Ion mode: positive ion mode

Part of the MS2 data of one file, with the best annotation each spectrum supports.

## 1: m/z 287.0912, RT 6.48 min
#1 287.0914	100.00 C16H15O5+ precursor
#2 167.0340	78.08 C8H7O4+
#3 147.0442	49.27 C9H7O2+
#4 119.0491	6.90 C8H7O+
#5 92.0275	5.24
#6 79.0216	3.11
#7 123.0446	2.64
Call: Composition C16H15O5+; not identified further. Class: Flavonoids. (p = 1.00)

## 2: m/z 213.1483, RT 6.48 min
#1 81.0704	100.00 C6H9+
#2 93.0698	72.61 C7H9+
#3 67.0547	64.94 C5H7+
#4 149.1322	56.15 C11H17+ loss of CH2O2 + H2O
#5 84.9599	40.01
#6 95.0857	37.11 C7H11+
#7 121.1011	35.69 C9H13+ loss of C3H8O3
#8 159.1169	35.28 C12H15+ loss of 3 H2O
#9 185.0065	34.38
Call: Composition C12H21O3+; not identified further. (p = 0.99).
Ranked candidates: oxacyclotridecane-2,3-dione, O=C1CCCCCCCCCCOC1=O as [M+H]+: 0.06; Dodecanedioic acid, O=C(O)CCCCCCCCCCC(=O)O as [M+H-H2O]+: 0.04; none of these: 0.90

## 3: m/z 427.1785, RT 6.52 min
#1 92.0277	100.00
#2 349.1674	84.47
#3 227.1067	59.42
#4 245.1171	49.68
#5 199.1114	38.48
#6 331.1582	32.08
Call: No annotation.

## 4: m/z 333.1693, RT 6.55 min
#1 245.1169	100.00 C15H17O3+ loss of C4H8O2
#2 199.1115	56.25 C14H15O+
#3 227.1061	48.46 C15H15O2+
#4 71.0496	19.81 C4H7O+
#5 173.0959	17.87 C12H13O+
#6 135.0803	17.76 C9H11O+
#7 171.1169	16.69 C13H15+
#8 181.1010	13.78 C14H13+
#9 109.0646	11.18
#10 159.0801	10.99 C11H11O+
#11 263.1280	10.84 C15H19O4+ loss of C4H6O
#12 217.1222	10.72 C14H17O2+
#13 209.0952	10.30
#14 131.0851	8.98 C10H11+
#15 145.1012	8.28 C11H13+
#16 171.0802	7.75 C12H11O+
#17 184.0883	7.73
#18 157.1015	7.56 C12H13+
Call: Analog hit: 9-methyl-3,6-dimethylidene-2,8-dioxo-dodecahydroazuleno[4,5-b]furan-4-yl 2-(hydroxymethyl)prop-2-enoate | C=C(CO)C(=O)OC1CC(=C)C2CC(=O)C(C)C2C2OC(=O)C(=C)C12 | [M+H]+ | delta -13.9793 | +H2 -O. Ion C19H25O5+, neutral C19H24O5. The scaffold is a hypothesis.

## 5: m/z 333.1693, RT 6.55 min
#1 245.1168	100.00 C15H17O3+ loss of C4H8O2
#2 199.1113	63.28 C14H15O+
#3 227.1063	55.13 C15H15O2+
#4 135.0801	22.01 C9H11O+
#5 173.0960	21.91 C12H13O+
#6 71.0497	18.69 C4H7O+
#7 171.1167	16.72 C13H15+
#8 209.0957	16.24
#9 157.1009	13.02 C12H13+
#10 159.0802	12.42 C11H11O+
#11 131.0856	10.69 C10H11+
#12 263.1287	10.53 C15H19O4+ loss of C4H6O
#13 109.0650	9.97
#14 181.1012	9.26 C14H13+
#15 171.0806	9.09 C12H11O+
#16 203.1065	8.94 C13H15O2+
#17 155.0853	8.86 C12H11+
#18 143.0853	8.85 C11H11+
Call: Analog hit: 9-methyl-3,6-dimethylidene-2,8-dioxo-dodecahydroazuleno[4,5-b]furan-4-yl 2-(hydroxymethyl)prop-2-enoate | C=C(CO)C(=O)OC1CC(=C)C2CC(=O)C(C)C2C2OC(=O)C(=C)C12 | [M+H]+ | delta -13.9793 | +H2 -O. Ion C19H25O5+, neutral C19H24O5. The scaffold is a hypothesis.

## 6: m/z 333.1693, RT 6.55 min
#1 245.1172	100.00 C15H17O3+ loss of C4H8O2
#2 199.1119	73.97 C14H15O+
#3 227.1065	65.92 C15H15O2+
#4 173.0964	28.12 C12H13O+
#5 263.1279	17.37 C15H19O4+ loss of C4H6O
#6 135.0801	17.33 C9H11O+
#7 71.0497	17.11 C4H7O+
#8 171.1169	15.84 C13H15+
#9 181.1008	15.38 C14H13+
#10 209.0961	14.75
#11 91.0546	13.71 C7H7+
#12 185.0964	13.35 C13H13O+
Call: Composition C19H25O5+; not identified further. Class: Prenol lipids. (p = 1.00)

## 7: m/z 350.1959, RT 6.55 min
#1 245.1169	100.00 C15H17O3+
#2 199.1114	44.82 C14H15O+
#3 227.1059	38.18
#4 333.1691	30.57 C19H25O5+ loss of NH3
#5 173.0959	17.55 C12H13O+
#6 71.0496	11.95 C4H7O+
#7 209.0964	11.83
#8 159.0802	10.22 C11H11O+
#9 171.1167	9.25 C13H15+
#10 263.1280	8.42 C15H19O4+ loss of C4H9NO
#11 184.0878	7.33
#12 154.9849	7.07
#13 217.1226	6.84 C14H17O2+
#14 266.9113	6.74
#15 123.0802	6.63 C8H11O+
#16 135.0800	6.03 C9H11O+
Call: Composition C19H28NO5+; not identified further. Class: Prenol lipids. (p = 1.00)

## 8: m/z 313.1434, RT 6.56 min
#1 313.1428	100.00 C19H21O4+ precursor
#2 285.1480	77.93 C18H21O3+ loss of CO
#3 187.0750	14.43 C12H11O2+
#4 215.0701	5.62 C13H11O3+ loss of C6H10O
#5 270.1248	2.83
#6 243.1016	2.49
Call: Composition C19H21O4+; not identified further. (p = 1.00)
